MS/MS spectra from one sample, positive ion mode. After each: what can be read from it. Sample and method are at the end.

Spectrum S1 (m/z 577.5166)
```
93.0695: 363 <C7H9+>
95.0852: 3593 <C7H11+>
96.0886: 104
97.0646: 78
97.1008: 1737 <C7H13+>
99.0801: 125
107.0854: 394 <C8H11+>
109.1009: 2749 <C8H13+>
110.1043: 96
111.0802: 131
111.1166: 900 <C8H15+>
113.0959: 80
121.1010: 1462 <C9H13+>
123.1167: 1405 <C9H15+>
125.0962: 86
125.1324: 267 <C9H17+>
135.1167: 1600 <C10H15+>
137.1323: 677 <C10H17+>
139.1116: 197 <C9H15O+>
149.1324: 850 <C11H17+>
151.1480: 501 <C11H19+>
153.1273: 204 <C10H17O+>
163.1479: 322 <C12H19+>
165.1635: 417 <C12H21+>
177.1636: 147 <C13H21+>
179.1795: 110
191.1791: 115
205.1949: 90
221.2260: 228 <C16H29+>
239.2367: 1411 <C16H31O+>
240.2398: 117
247.2419: 831 <C18H31+>
265.2523: 1931 <C18H33O+>
266.2558: 177
313.2747: 110
577.5184: 9999 <C37H69O4+ precursor>
```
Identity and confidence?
Composition C37H69O4+; not identified further. Class: Glycerolipids. Elutes at 28.0 min.

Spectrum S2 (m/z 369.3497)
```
95.0851: 456 <C7H11+>
97.1008: 168 <C7H13+>
107.0853: 158 <C8H11+>
109.1009: 565 <C8H13+>
111.1166: 192 <C8H15+>
121.1010: 294 <C9H13+>
123.1166: 345 <C9H15+>
133.1010: 226 <C10H13+>
135.1167: 994 <C10H15+>
137.1324: 176 <C10H17+>
147.1167: 1266 <C11H15+>
149.1323: 584 <C11H17+>
151.1479: 140 <C11H19+>
161.1323: 1334 <C12H17+>
163.1479: 350 <C12H19+>
175.1479: 649 <C13H19+>
177.1635: 136 <C13H21+>
179.1792: 147 <C13H23+>
189.1637: 470 <C14H21+>
193.1949: 172 <C14H25+>
201.1637: 264 <C15H21+>
203.1793: 415 <C15H23+>
205.1949: 237 <C15H25+>
215.1791: 507 <C16H23+>
217.1949: 229 <C16H25+>
219.2106: 268 <C16H27+>
229.1948: 329 <C17H25+>
233.2263: 404 <C17H29+>
243.2104: 589 <C18H27+>
245.2263: 163 <C18H29+>
247.2419: 254 <C18H31+>
257.2260: 508 <C19H29+>
259.2419: 542 <C19H31+>
273.2575: 361 <C20H33+>
287.2729: 414 <C21H35+>
369.3513: 9999 <C27H45+ precursor>
```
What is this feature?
Composition C27H45+; not identified further. Elutes at 28.3 min.

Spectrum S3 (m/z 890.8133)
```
95.0851: 1162 <C7H11+>
97.1008: 841 <C7H13+>
109.1006: 849 <C8H13+>
111.1166: 363
121.1007: 660 <C9H13+>
123.1167: 615 <C9H15+>
135.1171: 496 <C10H15+>
137.1325: 245
149.1323: 397
247.2410: 519 <C18H31+>
248.2456: 229
265.2521: 1488 <C18H33O+>
266.2555: 590
328.2911: 238
340.2927: 205
578.5257: 322
591.5334: 4919 <C38H71O4+>
592.5376: 9999
603.5342: 2142 <C39H71O4+>
604.5375: 5151
618.5574: 259
```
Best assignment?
Lipid: TG 53:2 (C56H104O6, [M+NH4]+). Only the total of carbons and double bonds is known. Elutes at 28.2 min.

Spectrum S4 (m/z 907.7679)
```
95.0851: 187 <C7H11+>
97.1008: 72
109.1008: 122 <C8H13+>
121.1010: 104 <C9H13+>
123.1165: 69
135.1164: 84 <C10H15+>
149.1324: 63
247.2420: 73
265.2521: 250 <C18H33O+>
303.2289: 55
577.5175: 81 <C37H69O4+>
599.5002: 91
601.5188: 630 <C39H69O4+>
602.5223: 157
603.5337: 1701 <C39H71O4+>
604.5374: 399
605.5496: 564 <C39H73O4+>
606.5512: 142
623.5002: 771 <C39H68NaO4+>
624.5034: 221
625.5155: 1982
626.5195: 498
627.5312: 504
628.5355: 133
629.5475: 99
651.5309: 123 <C41H72NaO4+>
907.7704: 9999 <C57H104NaO6+ precursor>
```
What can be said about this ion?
Ion C57H104NaO6+, likely [M+Na]+ of C57H104O6; structure open. Class: Glycerolipids. Elutes at 28.2 min.

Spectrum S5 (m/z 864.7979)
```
95.0850: 1836 <C7H11+>
97.1007: 1092 <C7H13+>
109.1008: 1614 <C8H13+>
111.1166: 305
121.1007: 504 <C9H13+>
123.1164: 1058 <C9H15+>
125.1324: 222
135.1165: 548 <C10H15+>
137.1320: 446 <C10H17+>
165.1626: 219
239.2363: 1071 <C16H31O+>
247.2422: 366
253.2523: 469 <C17H33O+>
265.2521: 1235 <C18H33O+>
313.2726: 327
327.2867: 326
551.5024: 398
563.5029: 872 <C36H67O4+>
564.5127: 244
565.5176: 9999 <C36H69O4+>
577.5176: 8544 <C37H69O4+>
579.5237: 314
591.5332: 9940 <C38H71O4+>
605.5488: 648 <C39H73O4+>
```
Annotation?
triacylglycerol; TG 51:1; C54H102O6; [M+NH4]+. Elutes at 28.2 min.

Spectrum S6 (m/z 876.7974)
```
95.0853: 649 <C7H11+>
97.1006: 366
109.1009: 699 <C8H13+>
111.1168: 206
121.1007: 493 <C9H13+>
123.1164: 280
135.1166: 617 <C10H15+>
149.1322: 300
239.2356: 388
247.2414: 473 <C18H31+>
265.2520: 1725 <C18H33O+>
339.2880: 260
577.5178: 9999 <C37H69O4+>
603.5336: 5454 <C39H71O4+>
```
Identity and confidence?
Level 3: TG 52:2 | C55H102O6 | [M+NH4]+. Only the total of carbons and double bonds is known. Elutes at 28.0 min.

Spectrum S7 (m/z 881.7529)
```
95.0851: 104 <C7H11+>
97.1009: 56
109.1009: 80 <C8H13+>
121.1009: 61
135.1167: 68
239.2368: 71 <C16H31O+>
247.2418: 70
265.2522: 193 <C18H33O+>
577.5180: 1700 <C37H69O4+>
578.5212: 129
580.5305: 55
599.4999: 1766
600.5068: 117
603.5339: 976 <C39H71O4+>
604.5385: 83
625.5158: 1122 <C39H70NaO4+>
626.5198: 88
881.7545: 9999 <C55H102NaO6+ precursor>
```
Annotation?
Ion C55H102NaO6+, likely [M+Na]+ of C55H102O6; structure open. Elutes at 28.1 min.

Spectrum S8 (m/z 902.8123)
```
601.6312: 1399
603.5317: 9999 <C39H71O4+>
605.5239: 954
629.5789: 201
885.8029: 1820
```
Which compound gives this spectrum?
Lipid: TG 54:3 (C57H104O6, [M+NH4]+). Only the total of carbons and double bonds is known. Elutes at 28.1 min.

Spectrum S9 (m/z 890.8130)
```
95.0850: 849 <C7H11+>
97.1007: 669 <C7H13+>
109.1008: 784 <C8H13+>
111.1164: 338
121.1005: 505 <C9H13+>
123.1166: 489 <C9H15+>
135.1166: 659 <C10H15+>
149.1321: 357
151.1486: 308
247.2410: 489 <C18H31+>
265.2521: 1548 <C18H33O+>
290.9258: 205
295.1502: 255
314.3028: 245
575.2601: 261
577.5173: 967 <C37H69O4+>
591.5333: 9999 <C38H71O4+>
603.5339: 4814 <C39H71O4+>
608.6752: 205
617.5494: 740 <C40H73O4+>
649.6207: 206
```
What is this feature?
[M+NH4]+ of TG 53:2, C56H104O6 (rule-based lipid annotation). Only the total of carbons and double bonds is known. Elutes at 28.2 min.

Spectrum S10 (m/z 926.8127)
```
91.0537: 2236 <C7H7+>
93.0694: 1055 <C7H9+>
95.0850: 2451 <C7H11+>
97.1008: 985 <C7H13+>
105.0695: 1885 <C8H9+>
107.0851: 987 <C8H11+>
109.1007: 1578 <C8H13+>
117.0696: 1216 <C9H9+>
119.0853: 2485 <C9H11+>
121.1008: 1885 <C9H13+>
123.1165: 950 <C9H15+>
131.0852: 1535 <C10H11+>
133.1010: 2450 <C10H13+>
135.1166: 1355 <C10H15+>
143.0852: 593 <C11H11+>
145.1010: 756 <C11H13+>
147.1166: 1377 <C11H15+>
149.1321: 581 <C11H17+>
157.1008: 766 <C12H13+>
161.1324: 732 <C12H17+>
171.1165: 1092 <C13H15+>
175.1476: 709 <C13H19+>
185.1321: 972 <C14H17+>
187.1480: 604 <C14H19+>
189.1635: 760 <C14H21+>
201.1637: 566 <C15H21+>
203.1790: 4692 <C15H23+>
265.2520: 1321 <C18H33O+>
267.2679: 611 <C18H35O+>
269.2259: 2230 <C20H29+>
287.2369: 1282 <C20H31O+>
339.2886: 3567 <C21H39O3+>
341.3043: 3640 <C21H41O3+>
605.5499: 9999 <C39H73O4+>
625.5178: 2276 <C41H69O4+>
627.5334: 2558 <C41H71O4+>
```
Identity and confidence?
[M+NH4]+ of TG 56:5, C59H104O6 (rule-based lipid annotation). Sum composition; the individual chains are not resolved. Elutes at 28.0 min.

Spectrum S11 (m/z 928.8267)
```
91.0537: 234
93.0694: 577 <C7H9+>
95.0851: 2257 <C7H11+>
97.1008: 856 <C7H13+>
107.0852: 467 <C8H11+>
109.1008: 1531 <C8H13+>
111.1166: 561 <C8H15+>
121.1009: 1235 <C9H13+>
123.1166: 921 <C9H15+>
133.1009: 336
135.1167: 1323 <C10H15+>
137.1322: 497 <C10H17+>
147.1169: 309
149.1322: 768 <C11H17+>
151.1478: 390
153.1272: 209
161.1323: 276
163.1481: 424 <C12H19+>
165.1636: 300
175.1479: 263
245.2265: 287
247.2418: 583 <C18H31+>
263.2366: 910 <C18H31O+>
265.2521: 1800 <C18H33O+>
275.2728: 245
291.2681: 476 <C20H35O+>
293.2835: 824 <C20H37O+>
339.2890: 609 <C21H39O3+>
367.3200: 272
601.5184: 5756 <C39H69O4+>
602.5211: 453
603.5336: 2729 <C39H71O4+>
629.5497: 9999 <C41H73O4+>
630.5541: 870
631.5649: 5307 <C41H75O4+>
632.5696: 427
```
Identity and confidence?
Lipid: TG 56:4 (C59H106O6, [M+NH4]+). Sum composition; the individual chains are not resolved. Elutes at 28.1 min.

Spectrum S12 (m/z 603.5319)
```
93.0694: 681 <C7H9+>
95.0851: 3559 <C7H11+>
97.0644: 162 <C6H9O+>
97.1008: 1922 <C7H13+>
99.0800: 115
107.0852: 723 <C8H11+>
109.1008: 2433 <C8H13+>
111.0801: 245 <C7H11O+>
111.1166: 1144 <C8H15+>
113.0957: 159 <C7H13O+>
121.1009: 2854 <C9H13+>
123.1166: 1105 <C9H15+>
125.0957: 202 <C8H13O+>
125.1321: 181 <C9H17+>
127.1115: 121
133.1015: 75
135.1167: 2861 <C10H15+>
137.1323: 493 <C10H17+>
139.1116: 326 <C9H15O+>
149.1322: 1435 <C11H17+>
151.1478: 574 <C11H19+>
153.1273: 420 <C10H17O+>
163.1477: 584 <C12H19+>
165.1634: 548 <C12H21+>
167.1425: 180 <C11H19O+>
177.1637: 287 <C13H21+>
179.1788: 159 <C13H23+>
191.1788: 146 <C14H23+>
205.1951: 107
247.2417: 1571 <C18H31+>
252.2678: 75
263.2375: 172
265.2521: 3098 <C18H33O+>
339.2890: 297 <C21H39O3+>
529.4975: 83
603.5336: 9999 <C39H71O4+ precursor>
```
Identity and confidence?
Composition C39H71O4+; not identified further. Elutes at 28.3 min.

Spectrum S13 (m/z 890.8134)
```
95.0852: 1093 <C7H11+>
97.1008: 604 <C7H13+>
109.1009: 830 <C8H13+>
111.1166: 324
121.1010: 620 <C9H13+>
123.1166: 484 <C9H15+>
135.1167: 688 <C10H15+>
137.1324: 236
149.1322: 363
247.2417: 532 <C18H31+>
253.2523: 368
265.2522: 1538 <C18H33O+>
339.2888: 348
577.5182: 1295 <C37H69O4+>
589.5192: 461 <C38H69O4+>
591.5342: 9999 <C38H71O4+>
593.5488: 334
603.5339: 4812 <C39H71O4+>
605.5502: 260
617.5497: 1357 <C40H73O4+>
```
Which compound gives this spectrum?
[M+NH4]+ of TG 53:2, C56H104O6 (rule-based lipid annotation). Elutes at 28.4 min.

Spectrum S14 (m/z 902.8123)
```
95.0851: 998 <C7H11+>
97.1004: 297
109.1008: 615 <C8H13+>
111.1167: 228
121.1010: 626 <C9H13+>
123.1166: 260
135.1167: 732 <C10H15+>
149.1320: 419 <C11H17+>
151.1475: 203
163.1473: 270
247.2415: 585 <C18H31+>
263.2362: 291
265.2520: 1654 <C18H33O+>
339.2885: 391
601.5173: 1236 <C39H69O4+>
603.5333: 9999 <C39H71O4+>
605.5499: 1112 <C39H73O4+>
629.5551: 238
```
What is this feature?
Level 3: TG 54:3 | C57H104O6 | [M+NH4]+. Only the total of carbons and double bonds is known. Elutes at 28.1 min.

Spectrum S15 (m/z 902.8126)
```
93.0693: 208
95.0850: 1155 <C7H11+>
97.1008: 533 <C7H13+>
107.0852: 209
109.1008: 854 <C8H13+>
111.1165: 381
121.1008: 749 <C9H13+>
123.1165: 491 <C9H15+>
135.1166: 712 <C10H15+>
137.1322: 245
149.1322: 409 <C11H17+>
151.1478: 246
163.1477: 226
247.2416: 587 <C18H31+>
263.2366: 395
265.2520: 1498 <C18H33O+>
339.2887: 603 <C21H39O3+>
341.3041: 215
577.5173: 391
601.5184: 2607 <C39H69O4+>
603.5333: 9999 <C39H71O4+>
605.5494: 2654 <C39H73O4+>
629.5487: 401 <C41H73O4+>
```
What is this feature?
Level 3: TG 54:3 | C57H104O6 | [M+NH4]+. Sum composition; the individual chains are not resolved. Elutes at 28.3 min.

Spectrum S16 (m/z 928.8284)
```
91.0537: 363
93.0694: 962 <C7H9+>
95.0851: 2541 <C7H11+>
97.1008: 1090 <C7H13+>
107.0852: 867 <C8H11+>
109.1009: 2195 <C8H13+>
111.1165: 692 <C8H15+>
119.0854: 379
121.1009: 1853 <C9H13+>
123.1166: 1144 <C9H15+>
133.1009: 440 <C10H13+>
135.1166: 1695 <C10H15+>
137.1322: 679 <C10H17+>
149.1323: 990 <C11H17+>
151.1481: 397
161.1322: 409 <C12H17+>
163.1478: 961 <C12H19+>
175.1478: 451 <C13H19+>
177.1637: 395
247.2414: 688 <C18H31+>
263.2368: 611 <C18H31O+>
265.2521: 2026 <C18H33O+>
267.2675: 353
271.2413: 444 <C20H31+>
289.2522: 954 <C20H33O+>
339.2888: 1684 <C21H39O3+>
341.3040: 688 <C21H41O3+>
577.5183: 1601 <C37H69O4+>
599.5018: 653 <C39H67O4+>
601.5186: 2219 <C39H69O4+>
603.5336: 3134 <C39H71O4+>
605.5500: 4355 <C39H73O4+>
627.5336: 4182 <C41H71O4+>
629.5496: 9999 <C41H73O4+>
631.5648: 3410 <C41H75O4+>
655.5659: 1230 <C43H75O4+>
```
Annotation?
[M+NH4]+ of TG 56:4, C59H106O6 (rule-based lipid annotation). Only the total of carbons and double bonds is known. Elutes at 28.2 min.

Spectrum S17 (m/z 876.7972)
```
95.0851: 970 <C7H11+>
97.1008: 444 <C7H13+>
109.1008: 778 <C8H13+>
111.1166: 358
121.1008: 503 <C9H13+>
123.1165: 452 <C9H15+>
135.1166: 645 <C10H15+>
137.1322: 267
149.1322: 304
239.2365: 554 <C16H31O+>
247.2415: 572 <C18H31+>
265.2521: 1535 <C18H33O+>
313.2734: 277
339.2888: 282
575.5040: 462 <C37H67O4+>
577.5177: 9999 <C37H69O4+>
579.5329: 529 <C37H71O4+>
603.5337: 5473 <C39H71O4+>
```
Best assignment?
triacylglycerol; TG 52:2; C55H102O6; [M+NH4]+. Only the total of carbons and double bonds is known. Elutes at 28.2 min.

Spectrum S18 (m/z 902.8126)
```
577.5223: 596
601.6060: 3054
603.5339: 9999 <C39H71O4+>
604.2249: 284
605.5508: 2295 <C39H73O4+>
629.5721: 509
867.7916: 306
885.7592: 2673
```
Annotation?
Lipid: TG 54:3 (C57H104O6, [M+NH4]+). Sum composition; the individual chains are not resolved. Elutes at 28.3 min.

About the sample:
Source: Homo sapiens
Mass spectrometer: LTQ Velos ETD
Clinical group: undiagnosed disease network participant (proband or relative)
Method: LC-MS/MS lipidomics positive mode
Material: blood plasma
Study: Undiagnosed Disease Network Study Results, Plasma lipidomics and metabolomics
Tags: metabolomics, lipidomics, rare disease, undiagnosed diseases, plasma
